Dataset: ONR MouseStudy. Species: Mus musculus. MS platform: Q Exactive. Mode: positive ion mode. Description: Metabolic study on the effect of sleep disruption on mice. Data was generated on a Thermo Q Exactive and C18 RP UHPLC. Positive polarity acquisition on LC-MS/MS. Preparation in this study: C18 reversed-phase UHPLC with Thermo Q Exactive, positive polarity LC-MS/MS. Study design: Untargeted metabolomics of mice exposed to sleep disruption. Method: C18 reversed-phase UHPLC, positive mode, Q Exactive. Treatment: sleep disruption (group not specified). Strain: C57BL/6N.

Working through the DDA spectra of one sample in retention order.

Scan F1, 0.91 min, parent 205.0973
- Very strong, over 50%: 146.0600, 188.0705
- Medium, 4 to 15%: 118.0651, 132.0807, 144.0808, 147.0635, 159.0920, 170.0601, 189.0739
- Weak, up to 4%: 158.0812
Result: [M+H]+ of Tryptophan (C11H12N2O2); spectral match. c1(CC(N)C(=O)O)c[nH]c2ccccc12 The spectrum does not separate it from O=C(O)CNCc1c[nH]c2ccccc12. Compound class: Organoheterocyclic compounds > Indoles and derivatives.
Annotated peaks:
- 188.0705 C11H10NO2+ loss of NH3
- 170.0601 C11H8NO+ loss of H2O + NH3
- 159.0920 C10H11N2+ loss of CH2O2
- 146.0600 C9H8NO+ loss of C2H5NO
- 144.0808 C10H10N+ loss of CH3NO2
- 132.0807 C9H10N+ loss of C2H3NO2
- 118.0651 C8H8N+ loss of C3H5NO2

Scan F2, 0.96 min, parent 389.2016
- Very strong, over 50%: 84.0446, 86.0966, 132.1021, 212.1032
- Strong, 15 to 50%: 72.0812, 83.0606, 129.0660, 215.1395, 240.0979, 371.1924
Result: Ion C16H29N4O7+, likely [M+H]+ of C16H28N4O7; structure open. Likely class: Carboxylic acids and derivatives. (p = 0.97).
Annotated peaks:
- 371.1924 C16H27N4O6+ loss of H2O
- 240.0979 C10H14N3O4+
- 215.1395 C10H19N2O3+
- 212.1032 C9H14N3O3+
- 132.1021 C6H14NO2+
- 129.0660 C5H9N2O2+
- 86.0966 C5H12N+
- 84.0446 C4H6NO+
- 83.0606 C4H7N2+
- 72.0812 C4H10N+
Ranked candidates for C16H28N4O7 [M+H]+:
- Gln-Glu-Leu, CC(C)CC(NC(=O)C(CCC(=O)O)NC(=O)C(N)CCC(N)=O)C(=O)O, p=34%
- Gln-Glu-Ile, CCC(C)C(NC(=O)C(CCC(=O)O)NC(=O)C(N)CCC(N)=O)C(=O)O, p=9%
- Glu-Gln-Leu, CC(C)CC(NC(=O)C(CCC(N)=O)NC(=O)C(N)CCC(=O)O)C(=O)O, p=8%
- none of these, p=49%

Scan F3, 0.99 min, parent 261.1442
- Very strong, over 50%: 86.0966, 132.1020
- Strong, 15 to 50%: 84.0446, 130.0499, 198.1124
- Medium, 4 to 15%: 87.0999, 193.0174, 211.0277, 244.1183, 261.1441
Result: Formula C11H20N2O5, ion [M+H]+. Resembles gamma-Glutamylleucine (CC(C)CC(NC(=O)CCC(N)C(=O)O)C(=O)O) but not peak for peak; possibly an isomer. Class: Carboxylic acids and derivatives.
Annotated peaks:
- 261.1441 C11H21N2O5+ (precursor)
- 244.1183 C11H18NO5+ loss of NH3
- 198.1124 C10H16NO3+ loss of CH5NO2
- 132.1020 C6H14NO2+
- 130.0499 C5H8NO3+
- 86.0966 C5H12N+
- 84.0446 C4H6NO+

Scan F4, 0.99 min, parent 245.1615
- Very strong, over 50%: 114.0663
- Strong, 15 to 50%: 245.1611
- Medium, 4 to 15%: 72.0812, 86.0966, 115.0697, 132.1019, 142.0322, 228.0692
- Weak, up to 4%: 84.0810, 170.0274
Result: Ion C10H21N4O3+, likely [M+H]+ of C10H20N4O3; structure open. Likely class: Carboxylic acids and derivatives. (p = 0.98).
Annotated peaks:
- 245.1611 C10H21N4O3+ (precursor)
- 132.1019 C6H14NO2+
- 114.0663 C4H8N3O+
- 86.0966 C5H12N+
- 72.0812 C4H10N+
Ranked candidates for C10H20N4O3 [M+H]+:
- CCC(C)C(NC(=O)CN(C)C(=N)N)C(=O)O, p=16%
- CC(C)CC(NC(=O)CN(C)C(=N)N)C(=O)O, p=11%
- none of these, p=73%

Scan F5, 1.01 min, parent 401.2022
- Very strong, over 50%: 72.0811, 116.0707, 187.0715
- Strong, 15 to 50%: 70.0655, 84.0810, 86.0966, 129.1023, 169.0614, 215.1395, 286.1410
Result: Ion C17H29N4O7+, likely [M+H]+ of C17H28N4O7; structure open. (p = 0.90).
Annotated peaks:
- 215.1395 C10H19N2O3+
- 187.0715 C7H11N2O4+
- 169.0614 C7H9N2O3+
- 129.1023 C6H13N2O+
- 116.0707 C5H10NO2+
- 86.0966 C5H12N+
- 84.0810 C5H10N+
- 72.0811 C4H10N+
- 70.0655 C4H8N+
Ranked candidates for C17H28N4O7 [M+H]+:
- CC(C)C(NC(=O)CNC(=O)C(N)CCC(=O)O)C(=O)N1CCCC1C(=O)O (in silico), p=16%
- none of these, p=84%

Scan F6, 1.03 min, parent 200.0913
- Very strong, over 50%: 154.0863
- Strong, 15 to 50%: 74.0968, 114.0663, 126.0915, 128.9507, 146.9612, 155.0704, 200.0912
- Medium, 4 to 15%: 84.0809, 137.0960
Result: The ion is C9H14NO4+. (p = 1.00).
Annotated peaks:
- 200.0912 C9H14NO4+ (precursor)
- 155.0704 C8H11O3+ loss of CH3NO
- 154.0863 C8H12NO2+ loss of CH2O2
- 126.0915 C7H12NO+ loss of C2H2O3
- 84.0809 C5H10N+
Ranked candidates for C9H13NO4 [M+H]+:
- 1-(2-oxopropanoyl)piperidine-2-carboxylic acid, CC(=O)C(=O)N1CCCCC1C(=O)O, p=14%
- none of these, p=86%

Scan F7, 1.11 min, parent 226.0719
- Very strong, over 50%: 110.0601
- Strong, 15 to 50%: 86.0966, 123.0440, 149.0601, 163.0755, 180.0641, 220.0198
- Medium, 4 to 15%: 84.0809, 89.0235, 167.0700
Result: Ion C10H12NO5+, likely [M+H]+ of C10H11NO5; structure open. (p = 0.95).
Annotated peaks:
- 167.0700 C9H11O3+ loss of CHNO2
- 149.0601 C9H9O2+ loss of CH3NO3
- 123.0440 C7H7O2+
- 110.0601 C6H8NO+
- 89.0235 C3H5O3+

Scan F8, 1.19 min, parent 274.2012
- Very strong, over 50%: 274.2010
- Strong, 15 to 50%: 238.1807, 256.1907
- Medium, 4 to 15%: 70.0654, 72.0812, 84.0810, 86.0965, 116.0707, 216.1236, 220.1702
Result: Ion C14H28NO4+, likely [M+H]+ of C14H27NO4; structure open. (p = 0.72).
Annotated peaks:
- 274.2010 C14H28NO4+ (precursor)
- 256.1907 C14H26NO3+ loss of H2O
- 238.1807 C14H24NO2+ loss of 2 H2O
- 220.1702 C14H22NO+ loss of 3 H2O
- 216.1236 C10H18NO4+ loss of C4H10
- 116.0707 C5H10NO2+
- 86.0965 C5H12N+
- 84.0810 C5H10N+
- 72.0812 C4H10N+
- 70.0654 C4H8N+

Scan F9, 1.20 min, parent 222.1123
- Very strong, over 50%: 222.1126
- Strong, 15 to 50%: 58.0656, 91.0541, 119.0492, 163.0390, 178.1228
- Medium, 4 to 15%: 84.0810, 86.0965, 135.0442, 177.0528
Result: The ion is C12H16NO3+. (p = 1.00).
Annotated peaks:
- 222.1126 C12H16NO3+ (precursor)
- 178.1228 C11H16NO+ loss of CO2
- 163.0390 C9H7O3+ loss of C3H9N
- 135.0442 C8H7O2+ loss of C4H9NO
- 119.0492 C8H7O+
- 91.0541 C7H7+
- 86.0965 C5H12N+
- 84.0810 C5H10N+
- 58.0656 C3H8N+
Ranked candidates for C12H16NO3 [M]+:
- C[N+](C)(C)CC(=O)c1ccc(C(=O)O)cc1 (in silico), p=9%
- C[N+](C)(C)C(C(=O)O)C(=O)c1ccccc1 (in silico), p=7%
- none of these, p=84%

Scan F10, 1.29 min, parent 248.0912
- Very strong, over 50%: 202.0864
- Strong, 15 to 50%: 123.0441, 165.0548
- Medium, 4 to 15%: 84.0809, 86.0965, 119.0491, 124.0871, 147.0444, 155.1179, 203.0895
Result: Ion C13H14NO4+, likely [M+H]+ of C13H13NO4; structure open. (p = 0.84).
Annotated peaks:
- 202.0864 C12H12NO2+ loss of CH2O2
- 165.0548 C9H9O3+ loss of C4H5NO
- 147.0444 C9H7O2+
- 123.0441 C7H7O2+
- 119.0491 C8H7O+
- 84.0809 C5H10N+
Ranked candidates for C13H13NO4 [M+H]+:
- 2-(but-2-ynoylamino)-3-(4-hydroxyphenyl)propanoic acid, CC#CC(=O)NC(Cc1ccc(O)cc1)C(=O)O, p=40%
- none of these, p=60%

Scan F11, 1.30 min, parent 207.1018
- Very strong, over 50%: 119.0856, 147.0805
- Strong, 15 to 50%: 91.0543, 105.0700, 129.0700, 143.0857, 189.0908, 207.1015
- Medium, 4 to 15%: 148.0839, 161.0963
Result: The ion is C12H15O3+. (p = 1.00).
Annotated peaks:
- 207.1015 C12H15O3+ (precursor)
- 189.0908 C12H13O2+ loss of H2O
- 161.0963 C11H13O+ loss of CH2O2
- 147.0805 C10H11O+ loss of C2H4O2
- 143.0857 C11H11+ loss of CH2O2 + H2O
- 129.0700 C10H9+ loss of C2H6O3
- 119.0856 C9H11+ loss of C3H4O3
- 105.0700 C8H9+
- 91.0543 C7H7+

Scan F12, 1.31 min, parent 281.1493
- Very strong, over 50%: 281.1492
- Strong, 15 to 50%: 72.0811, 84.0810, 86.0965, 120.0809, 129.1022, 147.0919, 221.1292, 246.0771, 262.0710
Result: Ion C14H21N2O4+, likely [M+H]+ of C14H20N2O4; structure open. Likely class: Carboxylic acids and derivatives. (p = 0.93).
Annotated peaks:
- 281.1492 C14H21N2O4+ (precursor)
- 221.1292 C12H17N2O2+ loss of C2H4O2
- 147.0919 C9H11N2+
- 129.1022 C6H13N2O+
- 120.0809 C8H10N+
- 86.0965 C5H12N+
- 84.0810 C5H10N+
- 72.0811 C4H10N+
